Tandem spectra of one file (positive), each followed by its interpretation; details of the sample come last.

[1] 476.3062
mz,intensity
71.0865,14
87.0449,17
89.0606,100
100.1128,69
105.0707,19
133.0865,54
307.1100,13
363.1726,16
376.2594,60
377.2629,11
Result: Composition C20H46NO11+; not identified further. Likely class: Organooxygen compounds. Confidence 0.91. RT = 992 s.
Assigned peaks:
- 71.0865 = C5H11+
- 87.0449 = C4H7O2+
- 89.0606 = C4H9O2+
- 105.0707 = C8H9+
- 133.0865 = C6H13O3+

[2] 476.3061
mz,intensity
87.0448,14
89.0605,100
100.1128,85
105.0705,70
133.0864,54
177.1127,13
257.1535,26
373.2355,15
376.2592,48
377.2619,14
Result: Composition C20H46NO11+; not identified further. Confidence 0.91. RT = 956 s.
Assigned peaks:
- 87.0448 = C4H7O2+
- 89.0605 = C4H9O2+
- 105.0705 = C8H9+
- 133.0864 = C6H13O3+
- 177.1127 = C8H17O4+
- 257.1535 = C17H21O2+

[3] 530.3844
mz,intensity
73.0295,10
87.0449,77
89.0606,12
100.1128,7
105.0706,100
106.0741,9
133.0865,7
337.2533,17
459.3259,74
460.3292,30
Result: C32H52NO5+; most likely C32H48O5 as [M+NH4]+. No structure assigned. Confidence 0.95. RT = 952 s.
Chance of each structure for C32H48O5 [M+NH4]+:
- Cc1ccc(COC(=O)CCC(C)C2CCC3C4C(O)CC5CC(O)CCC5(C)C4CC(O)C23C)cc1, p=0.17
- CC(CCC(=O)OCCc1ccccc1)C1CCC2C3C(O)CC4CC(O)CCC4(C)C3CC(O)C12C (in silico), p=0.09
- none of these, p=0.74
Assigned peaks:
- 73.0295 = C3H5O2+
- 87.0449 = C4H7O2+
- 105.0706 = C8H9+
- 337.2533 = C24H33O+
- 459.3259 = C32H43O2+

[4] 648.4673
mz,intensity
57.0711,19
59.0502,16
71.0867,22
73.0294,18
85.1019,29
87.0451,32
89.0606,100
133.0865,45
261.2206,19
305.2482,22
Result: Composition C34H66NO10+; not identified further. Confidence 0.97. RT = 976 s.
Assigned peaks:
- 57.0711 = C4H9+
- 59.0502 = C3H7O+
- 71.0867 = C5H11+
- 73.0294 = C3H5O2+
- 85.1019 = C6H13+
- 87.0451 = C4H7O2+
- 261.2206 = C18H29O+
- 305.2482 = C20H33O2+

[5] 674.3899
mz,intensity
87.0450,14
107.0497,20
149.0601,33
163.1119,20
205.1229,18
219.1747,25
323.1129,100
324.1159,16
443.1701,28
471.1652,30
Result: C37H56NO10+; most likely C37H52O10 as [M+NH4]+. No structure assigned. Likely class: Benzene and substituted derivatives. Confidence 0.94. RT = 959 s.
Assigned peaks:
- 87.0450 = C4H7O2+
- 107.0497 = C7H7O+
- 149.0601 = C9H9O2+
- 163.1119 = C11H15O+
- 205.1229 = C13H17O2+
- 219.1747 = C15H23O+
- 323.1129 = C16H19O7+
- 443.1701 = C24H27O8+

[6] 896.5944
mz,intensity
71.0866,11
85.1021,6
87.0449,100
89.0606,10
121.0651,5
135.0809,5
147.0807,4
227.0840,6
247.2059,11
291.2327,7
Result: C45H86NO16+; most likely C45H82O16 as [M+NH4]+. No structure assigned. Confidence 0.91. RT = 960 s.
Chance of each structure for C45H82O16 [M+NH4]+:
- CCCCCCCCCc1ccc(OCCOCCOCCOCCOCCOCCOCCOCCOCCOCCOCCOCCOCCOCCOC(C)=O)cc1 (in silico), p=0.22
- none of these, p=0.78
Assigned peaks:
- 71.0866 = C5H11+
- 85.1021 = C6H13+
- 87.0449 = C4H7O2+
- 89.0606 = C4H9O2+
- 121.0651 = C8H9O+
- 135.0809 = C9H11O+
- 147.0807 = C10H11O+
- 247.2059 = C17H27O+
- 291.2327 = C19H31O2+

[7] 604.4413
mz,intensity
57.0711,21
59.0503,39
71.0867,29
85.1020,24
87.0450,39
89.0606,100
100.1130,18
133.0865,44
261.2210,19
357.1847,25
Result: C32H62NO9+; most likely C32H58O9 as [M+NH4]+. No structure assigned. Confidence 0.95. RT = 978 s.
Chance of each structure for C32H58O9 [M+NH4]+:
- CCCCCCCCCCc1ccc(OCCOCCOCCOCCOCCOCCOCCOCCO)cc1 (in silico), p=0.17
- none of these, p=0.83
Assigned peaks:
- 59.0503 = C3H7O+
- 71.0867 = C5H11+
- 85.1020 = C6H13+
- 87.0450 = C4H7O2+
- 261.2210 = C18H29O+

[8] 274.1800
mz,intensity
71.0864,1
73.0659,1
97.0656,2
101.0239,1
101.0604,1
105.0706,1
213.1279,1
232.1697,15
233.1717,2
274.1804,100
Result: Formula only (level 4): C17H23NO2, [M+H]+. RT = 967 s.
Assigned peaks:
- 71.0864 = C5H11+
- 73.0659 = C4H9O+
- 97.0656 = C6H9O+
- 101.0604 = C5H9O2+
- 105.0706 = C8H9+
- 213.1279 = C15H17O+
- 232.1697 = C15H22NO+
- 274.1804 = C17H24NO2+ (precursor)

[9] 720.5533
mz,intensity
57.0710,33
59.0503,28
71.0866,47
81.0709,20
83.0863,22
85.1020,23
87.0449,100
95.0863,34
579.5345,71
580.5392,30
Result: Composition C39H79NO8P+; not identified further. Confidence 1.00. RT = 975 s.
Assigned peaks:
- 57.0710 = C4H9+
- 59.0503 = C3H7O+
- 71.0866 = C5H11+
- 81.0709 = C6H9+
- 83.0863 = C6H11+
- 85.1020 = C6H13+
- 87.0449 = C4H7O2+
- 95.0863 = C7H11+
- 579.5345 = C37H71O4+

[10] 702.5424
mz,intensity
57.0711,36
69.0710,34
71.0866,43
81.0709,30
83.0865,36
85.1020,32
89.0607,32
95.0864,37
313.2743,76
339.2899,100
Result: Composition C39H77NO7P+; not identified further. Confidence 1.00. RT = 956 s.
Assigned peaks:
- 57.0711 = C4H9+
- 69.0710 = C5H9+
- 71.0866 = C5H11+
- 81.0709 = C6H9+
- 83.0865 = C6H11+
- 85.1020 = C6H13+
- 95.0864 = C7H11+
- 313.2743 = C19H37O3+
- 339.2899 = C21H39O3+

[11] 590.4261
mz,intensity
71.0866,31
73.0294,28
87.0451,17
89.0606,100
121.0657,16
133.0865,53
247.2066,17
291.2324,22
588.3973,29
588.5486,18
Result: Composition C31H60NO9+; not identified further. Confidence 1.00. RT = 951 s.
Assigned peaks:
- 71.0866 = C5H11+
- 73.0294 = C3H5O2+
- 87.0451 = C4H7O2+
- 121.0657 = C8H9O+
- 247.2066 = C17H27O+
- 291.2324 = C19H31O2+

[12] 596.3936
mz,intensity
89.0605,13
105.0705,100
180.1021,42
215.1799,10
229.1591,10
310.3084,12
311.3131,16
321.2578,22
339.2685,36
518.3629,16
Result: C36H54NO6+; most likely C36H53NO6 as [M+H]+. No structure assigned. Likely class: Steroids and steroid derivatives. Confidence 0.90. RT = 988 s.
Assigned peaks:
- 105.0705 = C8H9+
- 180.1021 = C10H14NO2+
- 215.1799 = C16H23+
- 229.1591 = C16H21O+
- 321.2578 = C24H33+
- 339.2685 = C24H35O+
- 518.3629 = C34H48NO3+

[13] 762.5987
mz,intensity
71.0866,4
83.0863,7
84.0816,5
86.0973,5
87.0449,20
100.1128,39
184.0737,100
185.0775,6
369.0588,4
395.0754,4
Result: phosphatidylcholine; PC 34:0; C42H84NO8P; [M+H]+. RT = 975 s.
Assigned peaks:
- 71.0866 = C5H11+
- 83.0863 = C6H11+
- 84.0816 = C5H10N+
- 86.0973 = C5H12N+
- 87.0449 = C4H7O2+
- 100.1128 = C6H14N+
- 184.0737 = C5H15NO4P+

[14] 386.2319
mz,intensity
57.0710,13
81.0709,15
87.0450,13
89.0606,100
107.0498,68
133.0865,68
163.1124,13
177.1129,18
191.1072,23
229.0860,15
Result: C23H32NO4+; most likely C23H28O4 as [M+NH4]+. No structure assigned. Confidence 0.94. RT = 957 s.
Chance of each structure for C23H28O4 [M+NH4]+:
- CC(C)(C)c1cc(C=O)cc(Cc2cc(C=O)cc(C(C)(C)C)c2O)c1O, p=0.10
- CC(C)(C)c1cc(Cc2cc(C=O)c(O)c(C(C)(C)C)c2)cc(C=O)c1O, p=0.05
- none of these, p=0.85
Assigned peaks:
- 57.0710 = C4H9+
- 81.0709 = C6H9+
- 87.0450 = C4H7O2+
- 107.0498 = C7H7O+
- 163.1124 = C11H15O+
- 191.1072 = C12H15O2+
- 229.0860 = C14H13O3+

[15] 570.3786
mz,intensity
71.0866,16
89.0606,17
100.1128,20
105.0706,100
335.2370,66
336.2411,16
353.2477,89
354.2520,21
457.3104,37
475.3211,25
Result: C34H52NO6+; most likely C34H48O6 as [M+NH4]+. No structure assigned. Likely class: Steroids and steroid derivatives. Confidence 0.99. RT = 955 s.
Assigned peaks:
- 71.0866 = C5H11+
- 105.0706 = C8H9+
- 335.2370 = C24H31O+
- 353.2477 = C24H33O2+
- 457.3104 = C32H41O2+
- 475.3211 = C32H43O3+

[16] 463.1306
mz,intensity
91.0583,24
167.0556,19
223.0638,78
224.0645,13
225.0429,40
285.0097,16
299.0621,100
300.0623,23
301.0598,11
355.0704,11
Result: Composition C23H22F3N2O3S+; not identified further. Confidence 0.92. RT = 982 s.
Assigned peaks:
- 91.0583 = C4H11S+

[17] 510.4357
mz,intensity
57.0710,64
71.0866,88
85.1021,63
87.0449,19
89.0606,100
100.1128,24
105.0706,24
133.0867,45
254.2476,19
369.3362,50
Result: Composition C27H60NO7+; not identified further. Confidence 0.99. RT = 976 s.
Assigned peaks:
- 57.0710 = C4H9+
- 71.0866 = C5H11+
- 85.1021 = C6H13+
- 87.0449 = C4H7O2+
- 105.0706 = C8H9+
- 254.2476 = C16H32NO+

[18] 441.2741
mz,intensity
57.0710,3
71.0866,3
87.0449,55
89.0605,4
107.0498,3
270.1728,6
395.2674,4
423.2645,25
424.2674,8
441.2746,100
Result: Ion C26H37N2O4+; neutral C26H36N2O4, RDBE 10; structure open. RT = 969 s.
Assigned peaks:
- 57.0710 = C4H9+
- 71.0866 = C5H11+
- 87.0449 = C4H7O2+
- 107.0498 = C7H7O+
- 270.1728 = C17H22N2O+•
- 423.2645 = C26H35N2O3+
- 441.2746 = C26H37N2O4+ (precursor)

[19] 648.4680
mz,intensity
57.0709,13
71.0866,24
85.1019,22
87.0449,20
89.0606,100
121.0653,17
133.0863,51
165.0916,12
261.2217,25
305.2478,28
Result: Composition C34H66NO10+; not identified further. Confidence 0.97. RT = 954 s.
Assigned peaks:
- 57.0709 = C4H9+
- 71.0866 = C5H11+
- 85.1019 = C6H13+
- 87.0449 = C4H7O2+
- 121.0653 = C8H9O+
- 165.0916 = C10H13O2+
- 261.2217 = C18H29O+
- 305.2478 = C20H33O2+

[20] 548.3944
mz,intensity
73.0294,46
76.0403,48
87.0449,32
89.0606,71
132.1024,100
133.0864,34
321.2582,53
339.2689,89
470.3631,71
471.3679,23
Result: C32H54NO6+; most likely C32H53NO6 as [M+H]+. No structure assigned. Confidence 0.98. RT = 979 s.
Assigned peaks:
- 73.0294 = C3H5O2+
- 76.0403 = C2H6NO2+
- 87.0449 = C4H7O2+
- 132.1024 = C6H14NO2+
- 339.2689 = C24H35O+
- 470.3631 = C30H48NO3+

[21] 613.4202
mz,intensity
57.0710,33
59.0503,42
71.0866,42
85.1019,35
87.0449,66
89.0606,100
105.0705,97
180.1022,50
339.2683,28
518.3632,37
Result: C36H57N2O6+; most likely C36H53NO6 as [M+NH4]+. No structure assigned. Confidence 0.97. RT = 974 s.
Assigned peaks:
- 57.0710 = C4H9+
- 59.0503 = C3H7O+
- 71.0866 = C5H11+
- 85.1019 = C6H13+
- 87.0449 = C4H7O2+
- 105.0705 = C8H9+
- 180.1022 = C10H14NO2+
- 339.2683 = C24H35O+
- 518.3632 = C34H48NO3+

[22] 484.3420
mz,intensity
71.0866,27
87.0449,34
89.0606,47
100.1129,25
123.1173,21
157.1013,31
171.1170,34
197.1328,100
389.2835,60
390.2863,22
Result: Composition C30H46NO4+; not identified further. Confidence 0.98. RT = 987 s.
Assigned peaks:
- 71.0866 = C5H11+
- 87.0449 = C4H7O2+
- 123.1173 = C9H15+
- 157.1013 = C12H13+
- 171.1170 = C13H15+
- 197.1328 = C15H17+
- 389.2835 = C28H37O+

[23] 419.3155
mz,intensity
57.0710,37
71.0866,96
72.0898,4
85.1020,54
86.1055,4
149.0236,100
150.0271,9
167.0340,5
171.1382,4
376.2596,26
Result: Level 4: C26H43O4+. RT = 979 s.
Assigned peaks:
- 57.0710 = C4H9+
- 71.0866 = C5H11+
- 85.1020 = C6H13+
- 149.0236 = C8H5O3+
- 167.0340 = C8H7O4+
- 171.1382 = C10H19O2+

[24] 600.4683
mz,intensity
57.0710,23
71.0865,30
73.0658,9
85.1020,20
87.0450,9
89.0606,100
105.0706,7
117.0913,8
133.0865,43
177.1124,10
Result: Neutral formula C30H62O10 ([M+NH4]+); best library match Polidocanol, SMILES C(CCCCCCCC)CCCOCCOCCOCCOCCOCCOCCOCCOCCOCCO. Chain, branch and double-bond positions are not determined. RT = 977 s.
Assigned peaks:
- 57.0710 = C4H9+
- 71.0865 = C5H11+
- 73.0658 = C4H9O+
- 85.1020 = C6H13+
- 87.0450 = C4H7O2+
- 89.0606 = C4H9O2+
- 117.0913 = C6H13O2+
- 133.0865 = C6H13O3+
- 177.1124 = C8H17O4+

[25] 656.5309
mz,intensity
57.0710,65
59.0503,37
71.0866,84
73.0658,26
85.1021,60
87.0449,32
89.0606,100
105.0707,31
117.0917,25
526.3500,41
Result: Composition C34H74NO10+; not identified further. Likely class: Organooxygen compounds. Confidence 0.99. RT = 977 s.
Assigned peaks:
- 57.0710 = C4H9+
- 59.0503 = C3H7O+
- 71.0866 = C5H11+
- 73.0658 = C4H9O+
- 85.1021 = C6H13+
- 87.0449 = C4H7O2+
- 105.0707 = C8H9+
- 117.0917 = C6H13O2+

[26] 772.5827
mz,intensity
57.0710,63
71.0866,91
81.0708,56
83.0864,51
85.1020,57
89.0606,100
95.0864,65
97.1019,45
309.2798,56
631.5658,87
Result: Composition C43H83NO8P+; not identified further. Confidence 0.92. RT = 974 s.
Assigned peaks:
- 57.0710 = C4H9+
- 71.0866 = C5H11+
- 81.0708 = C6H9+
- 83.0864 = C6H11+
- 85.1020 = C6H13+
- 95.0864 = C7H11+
- 97.1019 = C7H13+
- 309.2798 = C20H37O2+
- 631.5658 = C41H75O4+

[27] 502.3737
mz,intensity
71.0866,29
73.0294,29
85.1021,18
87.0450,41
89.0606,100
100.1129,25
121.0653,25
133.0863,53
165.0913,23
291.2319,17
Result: Composition C27H52NO7+; not identified further. Confidence 1.00. RT = 962 s.
Assigned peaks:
- 71.0866 = C5H11+
- 73.0294 = C3H5O2+
- 85.1021 = C6H13+
- 87.0450 = C4H7O2+
- 121.0653 = C8H9O+
- 165.0913 = C10H13O2+

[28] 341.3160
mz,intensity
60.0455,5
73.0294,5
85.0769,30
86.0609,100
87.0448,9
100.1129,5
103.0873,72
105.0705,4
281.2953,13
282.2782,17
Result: C20H41N2O2+; most likely C20H40N2O2 as [M+H]+. No structure assigned. Confidence 0.96. RT = 987 s.
Chance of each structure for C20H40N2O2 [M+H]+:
- CCCCCCCCCCCCCCCC(=O)NCCNC(C)=O (in silico), p=0.20
- none of these, p=0.80
Assigned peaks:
- 60.0455 = C2H6NO+
- 73.0294 = C3H5O2+
- 85.0769 = C4H9N2+
- 86.0609 = C4H8NO+
- 87.0448 = C4H7O2+
- 100.1129 = C6H14N+
- 103.0873 = C4H11N2O+
- 105.0705 = C8H9+
- 281.2953 = C18H37N2+

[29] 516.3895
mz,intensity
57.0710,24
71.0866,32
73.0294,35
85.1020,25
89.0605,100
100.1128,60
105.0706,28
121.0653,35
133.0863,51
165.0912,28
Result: Composition C28H54NO7+; not identified further. Confidence 1.00. RT = 989 s.
Assigned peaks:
- 57.0710 = C4H9+
- 71.0866 = C5H11+
- 73.0294 = C3H5O2+
- 85.1020 = C6H13+
- 105.0706 = C8H9+
- 121.0653 = C8H9O+
- 165.0912 = C10H13O2+

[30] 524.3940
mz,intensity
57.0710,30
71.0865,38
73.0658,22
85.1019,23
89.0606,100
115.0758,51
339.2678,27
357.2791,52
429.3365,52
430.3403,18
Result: C30H54NO6+; most likely C30H50O6 as [M+NH4]+. No structure assigned. Confidence 0.92. RT = 989 s.
Assigned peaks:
- 57.0710 = C4H9+
- 71.0865 = C5H11+
- 73.0658 = C4H9O+
- 85.1019 = C6H13+
- 115.0758 = C6H11O2+
- 429.3365 = C28H45O3+

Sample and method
Organism or sample type: Fusarium fujikuroi
Instrument: Q Exactive
This injection: material: culture extract; treatment: unconditioned medium control; medium: low-nitrogen ICI medium (6 mM NH4NO3)
Data set: Fusarium
